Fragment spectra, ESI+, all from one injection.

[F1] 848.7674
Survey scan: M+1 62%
strong (>30%): 551.504 [C35H67O4+] 575.503 [C37H67O4+] 576.505
medium (5-30%): 121.088 549.482 552.510 577.514 578.522
weak (<5%): 109.100 239.235 263.237 313.270 552.478 563.496
Call: [M+NH4]+ of TG 50:2, C53H98O6 (rule-based lipid annotation). Retention 8.8 min. Collision energy 20.

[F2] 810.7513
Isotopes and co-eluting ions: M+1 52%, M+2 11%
strong (>30%): 537.462 537.493 538.490 551.504 [C35H67O4+]
medium (5-30%): 110.100 123.114 125.125 509.448 523.470 [C33H63O4+] 524.474 536.478 552.495 565.502 565.535
Call: Level 3: TG 47:0 | C50H96O6 | [M+NH4]+. Retention 8.8 min. Collision energy 20.

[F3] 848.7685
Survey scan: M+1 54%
strong (>30%): 551.503 [C35H67O4+] 575.504 [C37H67O4+] 576.506
medium (5-30%): 549.482 550.462 552.489 552.525 577.514 578.524 848.773 [C53H102NO6+ (precursor)]
weak (<5%): 239.236 [C16H31O+] 265.248 550.498 551.537 [C36H71O3+]
Call: Lipid: TG 50:2 (C53H98O6, [M+NH4]+). Retention 8.8 min. Collision energy 20.

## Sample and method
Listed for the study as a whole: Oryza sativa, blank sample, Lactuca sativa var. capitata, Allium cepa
Acquired on: Waters Xevo G2 Q-Tof
Sample metadata: cultivar: Superior corn; growth med: soil (promix and vermiculite); tissue: leaf, stem; organism: Zea mays subsp. Mays
Data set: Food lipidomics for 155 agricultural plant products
